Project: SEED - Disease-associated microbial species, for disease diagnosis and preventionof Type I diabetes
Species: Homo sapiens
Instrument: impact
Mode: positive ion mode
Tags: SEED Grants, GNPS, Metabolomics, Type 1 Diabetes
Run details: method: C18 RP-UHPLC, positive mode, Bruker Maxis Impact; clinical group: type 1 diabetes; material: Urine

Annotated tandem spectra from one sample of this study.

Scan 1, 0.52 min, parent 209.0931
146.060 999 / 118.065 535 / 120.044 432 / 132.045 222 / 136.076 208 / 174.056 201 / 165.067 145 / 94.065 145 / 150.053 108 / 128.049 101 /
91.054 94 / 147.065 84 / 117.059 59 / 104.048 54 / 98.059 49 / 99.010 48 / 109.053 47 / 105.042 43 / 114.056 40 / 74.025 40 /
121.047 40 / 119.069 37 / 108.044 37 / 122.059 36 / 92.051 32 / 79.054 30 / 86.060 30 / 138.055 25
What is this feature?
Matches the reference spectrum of Kynurenine. Formula C10H12N2O3, ion [M+H]+, structure Nc1ccccc1C(=O)CC(N)C(=O)O. No standard was run, so an isomer is possible. Belongs to Organooxygen compounds.
Peak assignments: 91.054: C7H7+ | 94.065: C6H8N+ from *c1ccccc1N | 118.065: C8H8N+ | 120.044: C7H6NO+ from *C(=O)c1ccccc1N | 128.049: C9H6N+ | 132.045: C8H6NO+ | 136.076: C8H10NO+ from *CC(=O)c1ccccc1N | 146.060: C9H8NO+ | 174.056: C10H8NO2+

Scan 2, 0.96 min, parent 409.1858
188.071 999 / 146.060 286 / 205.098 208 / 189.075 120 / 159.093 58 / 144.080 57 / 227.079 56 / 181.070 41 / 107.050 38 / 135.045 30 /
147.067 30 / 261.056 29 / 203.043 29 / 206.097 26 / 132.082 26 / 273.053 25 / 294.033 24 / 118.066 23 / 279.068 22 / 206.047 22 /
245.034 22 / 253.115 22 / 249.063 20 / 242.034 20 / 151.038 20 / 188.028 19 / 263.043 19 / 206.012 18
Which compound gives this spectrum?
Composition C22H25N4O4+; not identified further. Class: Indoles and derivatives.
Peak assignments: 144.080: C10H10N+ | 146.060: C9H8NO+ | 159.093: C10H11N2+ | 188.071: C11H10NO2+ | 205.098: C11H13N2O2+
Ranked candidates for C11H12N2O2 [2M+H]+: 0.30 Tryptophan, NC(Cc1c[nH]c2ccccc12)C(=O)O | 0.70 not listed

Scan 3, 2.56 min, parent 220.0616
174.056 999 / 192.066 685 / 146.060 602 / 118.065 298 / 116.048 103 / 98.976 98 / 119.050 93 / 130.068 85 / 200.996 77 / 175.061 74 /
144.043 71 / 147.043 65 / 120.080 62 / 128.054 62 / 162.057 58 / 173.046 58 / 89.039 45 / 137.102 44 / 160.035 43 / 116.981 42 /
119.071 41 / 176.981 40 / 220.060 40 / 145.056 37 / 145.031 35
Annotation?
C11H10NO4+; most likely C11H9NO4 as [M+H]+. No structure assigned.
Peak assignments: 89.039: C7H5+ | 118.065: C8H8N+ | 119.050: C8H7O+ | 120.080: C8H10N+ | 146.060: C9H8NO+ | 174.056: C10H8NO2+ | 192.066: C10H10NO3+ | 220.060: C11H10NO4+ (precursor)
Ranked candidates for C11H9NO4 [M+H]+: 0.40 4-hydroxy-8-methoxyquinoline-2-carboxylic acid, COc1cccc2c(O)cc(C(=O)O)nc12 | 0.04 2-(8-hydroxy-4-oxo-1H-quinolin-2-yl)acetic acid, O=C(O)Cc1cc(=O)c2cccc(O)c2[nH]1 | 0.56 not listed

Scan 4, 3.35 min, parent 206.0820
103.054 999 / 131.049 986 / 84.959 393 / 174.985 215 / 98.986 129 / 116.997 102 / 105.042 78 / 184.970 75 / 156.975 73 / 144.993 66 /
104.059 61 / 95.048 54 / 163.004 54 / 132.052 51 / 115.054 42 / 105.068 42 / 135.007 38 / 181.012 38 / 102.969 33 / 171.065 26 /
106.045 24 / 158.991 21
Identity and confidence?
Composition C11H12NO3+; not identified further.
Peak assignments: 103.054: C8H7+ | 115.054: C9H7+ | 131.049: C9H7O+

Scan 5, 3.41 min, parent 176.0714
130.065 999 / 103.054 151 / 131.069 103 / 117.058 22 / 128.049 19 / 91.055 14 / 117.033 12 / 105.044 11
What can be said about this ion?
C10H10NO2+; most likely C10H9NO2 as [M+H]+. No structure assigned. Class: Indoles and derivatives.
Peak assignments: 103.054: C8H7+ | 130.065: C9H8N+
Ranked candidates for C10H9NO2 [M+H]+: 0.35 Indole-3-acetic acid, O=C(O)Cc1c[nH]c2ccccc12 | 0.65 not listed

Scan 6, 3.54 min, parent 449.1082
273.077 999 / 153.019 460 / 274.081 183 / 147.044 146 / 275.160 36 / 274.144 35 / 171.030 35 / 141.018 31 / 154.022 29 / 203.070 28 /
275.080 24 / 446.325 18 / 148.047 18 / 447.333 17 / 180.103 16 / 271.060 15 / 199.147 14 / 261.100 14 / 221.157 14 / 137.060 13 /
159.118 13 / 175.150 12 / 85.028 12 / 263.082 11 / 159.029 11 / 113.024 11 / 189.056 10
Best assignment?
Composition C21H21O11+; not identified further. Class: Flavonoids.
Peak assignments: 147.044: C9H7O2+ | 153.019: C7H5O4+ | 273.077: C15H13O5+

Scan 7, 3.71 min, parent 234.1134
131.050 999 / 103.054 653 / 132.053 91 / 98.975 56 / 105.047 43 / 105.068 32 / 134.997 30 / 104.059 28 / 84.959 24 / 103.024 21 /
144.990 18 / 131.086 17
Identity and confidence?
Composition C13H16NO3+; not identified further. Class: Cinnamic acids and derivatives.
Peak assignments: 103.054: C8H7+ | 131.050: C9H7O+

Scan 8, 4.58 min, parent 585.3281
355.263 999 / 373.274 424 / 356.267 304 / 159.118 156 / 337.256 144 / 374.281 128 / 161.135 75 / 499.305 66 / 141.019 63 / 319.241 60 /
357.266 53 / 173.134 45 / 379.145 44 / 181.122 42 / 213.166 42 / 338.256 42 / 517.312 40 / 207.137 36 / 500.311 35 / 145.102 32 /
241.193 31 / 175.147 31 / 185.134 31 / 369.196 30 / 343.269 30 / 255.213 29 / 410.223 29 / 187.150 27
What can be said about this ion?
Composition C30H49O11+; not identified further. Class: Steroids and steroid derivatives.
Peak assignments: 141.019: C6H5O4+ | 181.122: C11H17O2+ | 319.241: C24H31+ | 355.263: C24H35O2+ | 373.274: C24H37O3+ | 374.281: C24H38O3+•
Ranked candidates for C30H48O11 [M+H]+: 0.08 hyocholate 6-O-(beta-glucuronate), CC(CCC(=O)O)C1CCC2C3C(O)C(OC4OC(C(=O)O)C(O)C(O)C4O)C4CC(O)CCC4(C)C3CCC12C | 0.06 CC(CCC(=O)O)C1CCC2C3C(OC4OC(C(=O)O)C(O)C(O)C4O)C(O)C4CC(O)CCC4(C)C3CCC12C | 0.86 not listed

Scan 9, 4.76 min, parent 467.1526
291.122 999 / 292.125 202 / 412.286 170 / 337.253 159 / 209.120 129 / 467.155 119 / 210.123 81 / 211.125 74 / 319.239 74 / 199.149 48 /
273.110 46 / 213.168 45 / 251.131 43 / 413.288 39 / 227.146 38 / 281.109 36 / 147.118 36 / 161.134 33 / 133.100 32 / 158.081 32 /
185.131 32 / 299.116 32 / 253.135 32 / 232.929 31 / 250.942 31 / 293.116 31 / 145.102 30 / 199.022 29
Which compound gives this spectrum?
C20H28NaO11+; most likely C20H28O11 as [M+Na]+. No structure assigned.
Peak assignments: 199.149: C15H19+ | 273.110: C14H18NaO4+ | 467.155: C20H28NaO11+ (precursor)

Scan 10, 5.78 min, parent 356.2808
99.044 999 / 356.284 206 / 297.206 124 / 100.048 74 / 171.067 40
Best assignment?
Composition C20H38NO4+; not identified further.
Peak assignments: 99.044: C5H7O2+ | 297.206: C17H29O4+ | 356.284: C20H38NO4+ (precursor)
